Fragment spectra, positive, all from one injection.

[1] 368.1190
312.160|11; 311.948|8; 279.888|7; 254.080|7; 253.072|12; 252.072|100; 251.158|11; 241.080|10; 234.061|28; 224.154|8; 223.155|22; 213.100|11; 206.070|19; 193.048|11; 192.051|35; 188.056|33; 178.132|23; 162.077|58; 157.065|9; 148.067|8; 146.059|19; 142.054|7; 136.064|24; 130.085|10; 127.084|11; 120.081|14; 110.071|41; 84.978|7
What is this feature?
C14H18N5O7+; most likely C14H17N5O7 as [M+H]+. No structure assigned. Eluted at 0.8 min.
Structure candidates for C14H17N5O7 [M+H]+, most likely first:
O=C(O)CC(Nc1ncnc2c1ncn2C1CC(O)C(CO)O1)C(=O)O (in silico), p=0.23
not listed, p=0.77

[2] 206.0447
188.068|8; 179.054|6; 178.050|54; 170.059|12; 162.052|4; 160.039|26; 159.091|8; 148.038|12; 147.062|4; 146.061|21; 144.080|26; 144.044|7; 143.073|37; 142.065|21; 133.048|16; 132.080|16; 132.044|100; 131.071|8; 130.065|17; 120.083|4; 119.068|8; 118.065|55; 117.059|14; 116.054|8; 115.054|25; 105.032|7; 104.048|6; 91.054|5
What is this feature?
C10H8NO4+; most likely C10H7NO4 as [M+H]+. No structure assigned. Eluted at 1.1 min.
Structure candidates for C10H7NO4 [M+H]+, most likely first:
xanthurenic acid, O=C(O)c1cc(O)c2cccc(O)c2n1, p=0.23
3-hydroxykynurenic acid, O=C(O)c1[nH]c2ccccc2c(=O)c1O, p=0.03
not listed, p=0.74

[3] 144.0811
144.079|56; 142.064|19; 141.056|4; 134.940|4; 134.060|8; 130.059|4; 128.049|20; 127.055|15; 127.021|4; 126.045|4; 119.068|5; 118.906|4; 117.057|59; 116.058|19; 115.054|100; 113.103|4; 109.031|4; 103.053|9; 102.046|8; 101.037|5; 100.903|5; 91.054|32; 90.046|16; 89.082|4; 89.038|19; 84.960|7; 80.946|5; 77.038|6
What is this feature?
The ion is C10H10N+. Eluted at 1.1 min.

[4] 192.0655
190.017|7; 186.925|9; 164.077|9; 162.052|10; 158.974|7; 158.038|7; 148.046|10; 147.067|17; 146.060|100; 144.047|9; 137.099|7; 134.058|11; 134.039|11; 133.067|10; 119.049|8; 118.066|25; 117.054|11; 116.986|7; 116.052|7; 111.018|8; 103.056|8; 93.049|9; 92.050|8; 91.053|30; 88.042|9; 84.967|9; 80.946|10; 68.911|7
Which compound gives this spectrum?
The ion is C10H10NO3+. Eluted at 2.0 min.
Structure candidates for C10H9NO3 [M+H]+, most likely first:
5-hydroxyindole-3-acetic acid, O=C(O)Cc1c[nH]c2ccc(O)cc12, p=0.11
not listed, p=0.89

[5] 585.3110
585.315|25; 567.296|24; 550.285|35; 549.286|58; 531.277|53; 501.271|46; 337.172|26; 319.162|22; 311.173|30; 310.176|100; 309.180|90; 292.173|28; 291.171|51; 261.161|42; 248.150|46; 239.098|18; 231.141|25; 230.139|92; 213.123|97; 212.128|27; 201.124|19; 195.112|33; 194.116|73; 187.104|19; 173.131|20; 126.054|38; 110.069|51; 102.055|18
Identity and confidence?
C27H45N4O10+; most likely C27H44N4O10 as [M+H]+. No structure assigned. Likely class: Carboxylic acids and derivatives. Eluted at 2.4 min.
Structure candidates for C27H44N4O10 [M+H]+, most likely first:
CC(C)CC(NCC(=O)C(O)C(O)C(O)CO)C(=O)N1CCCC1C(=O)N1CCCC1C(=O)N1CCCC1C(=O)O (in silico), p=0.15
CCC(C)C(NCC(=O)C(O)C(O)C(O)CO)C(=O)N1CCCC1C(=O)N1CCCC1C(=O)N1CCCC1C(=O)O (in silico), p=0.05
not listed, p=0.80

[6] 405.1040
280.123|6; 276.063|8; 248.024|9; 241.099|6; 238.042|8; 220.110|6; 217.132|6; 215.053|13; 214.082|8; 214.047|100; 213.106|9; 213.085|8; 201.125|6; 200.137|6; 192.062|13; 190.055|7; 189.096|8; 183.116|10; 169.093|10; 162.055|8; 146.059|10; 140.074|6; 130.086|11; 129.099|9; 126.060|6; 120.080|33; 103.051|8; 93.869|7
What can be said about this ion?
The ion is C20H18N2NaO6+. This ion alone may not settle the call. Eluted at 2.5 min.

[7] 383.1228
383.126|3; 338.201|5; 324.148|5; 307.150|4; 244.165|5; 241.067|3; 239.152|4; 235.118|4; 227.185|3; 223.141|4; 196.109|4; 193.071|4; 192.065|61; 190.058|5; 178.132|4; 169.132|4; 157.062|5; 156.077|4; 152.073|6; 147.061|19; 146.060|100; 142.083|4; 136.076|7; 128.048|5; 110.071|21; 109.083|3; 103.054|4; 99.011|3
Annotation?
The ion is C20H19N2O6+. Eluted at 2.5 min.

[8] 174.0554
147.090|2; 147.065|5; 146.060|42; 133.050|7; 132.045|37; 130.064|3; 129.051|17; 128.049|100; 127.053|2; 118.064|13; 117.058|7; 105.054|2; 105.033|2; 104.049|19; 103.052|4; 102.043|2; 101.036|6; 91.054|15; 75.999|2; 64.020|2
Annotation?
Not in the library, but it fragments like (2-oxo-2,3-dihydro-1H-indol-3-yl)acetic acid (O=C(O)CC1C(O)=Nc2ccccc21) offset by -18.0106 = -H2O. Ion formula C10H8NO2+. Most simply water lost: an anhydro form, or an in-source dehydration ion of the same compound, position undetermined. Treat the relationship as a lead only. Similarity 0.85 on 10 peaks. Eluted at 2.5 min.

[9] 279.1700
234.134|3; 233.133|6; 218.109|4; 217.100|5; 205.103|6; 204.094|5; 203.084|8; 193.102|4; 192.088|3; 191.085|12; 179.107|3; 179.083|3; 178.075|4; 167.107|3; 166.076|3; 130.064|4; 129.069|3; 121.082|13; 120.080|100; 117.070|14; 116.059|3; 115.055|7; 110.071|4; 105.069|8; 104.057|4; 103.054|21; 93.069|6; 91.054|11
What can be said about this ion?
C15H23N2O3+; most likely C15H22N2O3 as [M+H]+. No structure assigned. Likely class: Carboxylic acids and derivatives. Eluted at 2.8 min.

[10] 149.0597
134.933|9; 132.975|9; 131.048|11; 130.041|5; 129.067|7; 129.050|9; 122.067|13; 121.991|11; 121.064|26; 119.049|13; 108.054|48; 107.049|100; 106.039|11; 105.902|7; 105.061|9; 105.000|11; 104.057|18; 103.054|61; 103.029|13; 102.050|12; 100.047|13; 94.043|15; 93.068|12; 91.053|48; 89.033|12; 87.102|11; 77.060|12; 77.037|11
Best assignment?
C9H9O2+; most likely C9H8O2 as [M+H]+. No structure assigned. Eluted at 2.9 min.

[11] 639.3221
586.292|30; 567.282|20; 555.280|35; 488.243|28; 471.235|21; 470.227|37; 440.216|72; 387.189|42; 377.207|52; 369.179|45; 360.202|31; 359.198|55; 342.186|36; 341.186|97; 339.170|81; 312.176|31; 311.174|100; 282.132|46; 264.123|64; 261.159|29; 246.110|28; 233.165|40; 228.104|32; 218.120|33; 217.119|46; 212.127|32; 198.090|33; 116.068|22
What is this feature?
C30H47N4O11+; most likely C30H46N4O11 as [M+H]+. No structure assigned. Eluted at 3.1 min.
Structure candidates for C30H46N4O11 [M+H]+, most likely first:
CC(C)CC(NC(=O)C(Cc1ccccc1)NCC(=O)C(O)C(O)C(O)CO)C(=O)NC(C(=O)N1CCCC1C(=O)O)C(C)O (in silico), p=0.15
not listed, p=0.85

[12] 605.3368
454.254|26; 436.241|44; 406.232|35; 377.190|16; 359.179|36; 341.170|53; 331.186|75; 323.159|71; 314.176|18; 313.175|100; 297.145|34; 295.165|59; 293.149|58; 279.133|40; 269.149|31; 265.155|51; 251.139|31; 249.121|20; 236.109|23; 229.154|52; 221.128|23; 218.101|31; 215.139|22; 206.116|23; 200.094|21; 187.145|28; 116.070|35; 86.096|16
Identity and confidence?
C27H49N4O11+; most likely C27H48N4O11 as [M+H]+. No structure assigned. Likely class: Carboxylic acids and derivatives. Eluted at 3.1 min.

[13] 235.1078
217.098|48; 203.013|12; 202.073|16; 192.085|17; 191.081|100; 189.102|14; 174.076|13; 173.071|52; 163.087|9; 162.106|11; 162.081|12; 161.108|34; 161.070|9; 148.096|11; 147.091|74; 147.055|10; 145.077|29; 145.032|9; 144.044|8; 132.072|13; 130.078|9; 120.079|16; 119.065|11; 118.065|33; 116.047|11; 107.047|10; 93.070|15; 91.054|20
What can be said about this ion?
C12H15N2O3+; most likely C12H14N2O3 as [M+H]+. No structure assigned. Eluted at 3.2 min.
Structure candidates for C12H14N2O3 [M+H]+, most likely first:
4-(2-hydroxyethyl)-6,7-dimethyl-1H-quinoxaline-2,3-dione, Cc1cc2[nH]c(=O)c(=O)n(CCO)c2cc1C, p=0.45
6-methyl-4-morpholin-4-yl-1H-furo[3,4-c]pyridin-3-one, Cc1cc2c(c(N3CCOCC3)n1)C(=O)OC2, p=0.04
not listed, p=0.51

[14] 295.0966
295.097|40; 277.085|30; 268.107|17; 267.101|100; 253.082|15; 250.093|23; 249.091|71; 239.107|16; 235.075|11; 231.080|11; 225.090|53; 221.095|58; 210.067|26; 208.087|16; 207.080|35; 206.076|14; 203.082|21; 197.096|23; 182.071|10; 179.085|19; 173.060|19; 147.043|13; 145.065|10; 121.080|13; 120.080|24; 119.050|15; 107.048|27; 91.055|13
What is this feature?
Level 4: C18H15O4+. Eluted at 3.7 min.

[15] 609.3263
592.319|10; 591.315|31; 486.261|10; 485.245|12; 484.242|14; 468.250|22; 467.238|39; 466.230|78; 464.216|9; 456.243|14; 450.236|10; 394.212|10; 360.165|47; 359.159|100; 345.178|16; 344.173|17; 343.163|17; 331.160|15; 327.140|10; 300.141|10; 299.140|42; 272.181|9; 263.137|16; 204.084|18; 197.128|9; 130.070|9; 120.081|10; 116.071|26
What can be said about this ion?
C33H45N4O7+; most likely C33H44N4O7 as [M+H]+. No structure assigned. Likely class: Tetrapyrroles and derivatives. Eluted at 4.0 min.

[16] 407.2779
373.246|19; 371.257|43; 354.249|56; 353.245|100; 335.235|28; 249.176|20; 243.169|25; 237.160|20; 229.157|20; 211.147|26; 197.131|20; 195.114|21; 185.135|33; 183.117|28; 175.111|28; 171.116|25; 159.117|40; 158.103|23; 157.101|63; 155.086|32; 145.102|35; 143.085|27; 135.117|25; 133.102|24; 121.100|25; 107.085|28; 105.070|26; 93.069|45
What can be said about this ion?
C24H39O5+; most likely C24H38O5 as [M+H]+. No structure assigned. Likely class: Steroids and steroid derivatives. Eluted at 4.0 min.

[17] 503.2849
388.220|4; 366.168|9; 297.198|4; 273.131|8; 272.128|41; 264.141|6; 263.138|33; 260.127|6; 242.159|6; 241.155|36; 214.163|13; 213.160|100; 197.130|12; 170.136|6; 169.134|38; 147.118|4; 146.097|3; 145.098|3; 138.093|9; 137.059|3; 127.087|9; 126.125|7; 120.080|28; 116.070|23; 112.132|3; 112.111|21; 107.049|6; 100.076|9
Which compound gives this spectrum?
C26H39N4O6+; most likely C26H38N4O6 as [M+H]+. No structure assigned. Eluted at 4.0 min.

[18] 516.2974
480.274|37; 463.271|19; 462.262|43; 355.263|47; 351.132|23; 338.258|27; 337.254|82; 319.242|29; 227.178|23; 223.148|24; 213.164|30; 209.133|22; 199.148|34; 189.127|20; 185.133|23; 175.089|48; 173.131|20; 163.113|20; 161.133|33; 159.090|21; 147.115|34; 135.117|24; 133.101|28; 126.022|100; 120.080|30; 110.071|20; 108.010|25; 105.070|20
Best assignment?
C26H46NO7S+; most likely C26H45NO7S as [M+H]+. No structure assigned. Likely class: Steroids and steroid derivatives. Eluted at 4.1 min.
Structure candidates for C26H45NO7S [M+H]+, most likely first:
taurohyocholic acid, CC(CCC(=O)NCCS(=O)(=O)O)C1CCC2C3C(O)C(O)C4CC(O)CCC4(C)C3CCC12C, p=0.30
CC(CCC(=O)NCCS(=O)(=O)O)C1CCC2C3(O)CCC4CC(O)CCC4(C)C3CC(O)C12C, p=0.05
CC(CCC(=O)NCCS(=O)(=O)O)C1CCC2C3CC(O)C4CC(O)CCC4(C)C3CC(O)C12C, p=0.03
not listed, p=0.62

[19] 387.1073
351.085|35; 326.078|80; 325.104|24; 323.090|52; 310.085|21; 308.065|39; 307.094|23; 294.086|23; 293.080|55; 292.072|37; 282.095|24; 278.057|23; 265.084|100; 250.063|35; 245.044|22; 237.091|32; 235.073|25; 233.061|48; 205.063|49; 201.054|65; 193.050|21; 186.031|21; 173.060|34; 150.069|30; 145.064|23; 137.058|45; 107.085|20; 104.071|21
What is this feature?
C20H19O8+; most likely C20H18O8 as [M+H]+. No structure assigned. Eluted at 4.2 min.
Structure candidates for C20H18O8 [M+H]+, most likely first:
DCA-CC, COc1cc(C2Oc3c(OC)cc(C=CC(=O)O)cc3C2C(=O)O)ccc1O, p=0.29
COc1cc(C=C(C(=O)O)C(=Cc2ccc(O)c(OC)c2)C(=O)O)ccc1O, p=0.10
8,5'-Diferulic acid, COc1cc(C=C(C(=O)O)c2cc(C=CC(=O)O)cc(OC)c2O)ccc1O, p=0.08
COc1cc(C=C(C(=O)O)c2c(C=CC(=O)O)ccc(OC)c2O)ccc1O, p=0.07
3,4-bis(4-hydroxy-3-methoxyphenyl)hexa-2,4-dienedioic acid, COc1cc(C(=CC(=O)O)C(=CC(=O)O)c2ccc(O)c(OC)c2)ccc1O, p=0.03
not listed, p=0.43

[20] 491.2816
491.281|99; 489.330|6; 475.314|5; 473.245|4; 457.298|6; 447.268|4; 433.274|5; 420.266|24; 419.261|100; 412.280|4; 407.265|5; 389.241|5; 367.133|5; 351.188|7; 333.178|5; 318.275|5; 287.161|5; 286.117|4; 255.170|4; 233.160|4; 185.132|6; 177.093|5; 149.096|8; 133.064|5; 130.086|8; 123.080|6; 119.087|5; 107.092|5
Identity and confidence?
Unknown. Eluted at 4.4 min.

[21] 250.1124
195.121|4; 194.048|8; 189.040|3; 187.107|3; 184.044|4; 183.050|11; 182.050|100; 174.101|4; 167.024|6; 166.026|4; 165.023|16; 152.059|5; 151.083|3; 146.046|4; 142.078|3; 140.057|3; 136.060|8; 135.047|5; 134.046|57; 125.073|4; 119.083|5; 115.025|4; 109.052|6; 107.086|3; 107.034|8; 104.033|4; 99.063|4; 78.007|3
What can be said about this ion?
C11H16N5S+; most likely C11H15N5S as [M+H]+. No structure assigned. Likely class: Imidazopyrimidines. Eluted at 4.5 min.
Structure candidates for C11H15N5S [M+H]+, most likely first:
N-(3-methylbut-2-enyl)-2-methylsulfanyl-7H-purin-6-amine, CSc1nc(NCC=C(C)C)c2[nH]cnc2n1, p=0.34
not listed, p=0.66

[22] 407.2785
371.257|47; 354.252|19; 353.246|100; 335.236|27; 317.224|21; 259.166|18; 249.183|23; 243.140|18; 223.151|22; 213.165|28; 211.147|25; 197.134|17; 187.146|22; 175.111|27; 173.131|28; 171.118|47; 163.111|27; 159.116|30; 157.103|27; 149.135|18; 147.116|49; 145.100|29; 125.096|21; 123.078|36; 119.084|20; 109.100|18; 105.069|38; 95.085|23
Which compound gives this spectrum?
C24H39O5+; most likely C24H38O5 as [M+H]+. No structure assigned. Likely class: Steroids and steroid derivatives. Eluted at 4.8 min.

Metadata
Sample origin: Mus musculus
Instrument: maXis
Study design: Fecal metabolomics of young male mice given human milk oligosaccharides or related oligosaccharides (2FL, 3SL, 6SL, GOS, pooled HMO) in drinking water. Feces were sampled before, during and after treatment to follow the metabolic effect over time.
Treatment: drinking water only (control)
Material: feces
Method: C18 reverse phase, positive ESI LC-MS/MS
Time: day of treatment: d3
Treatment stage: Treatment
Tags: Metabolomics
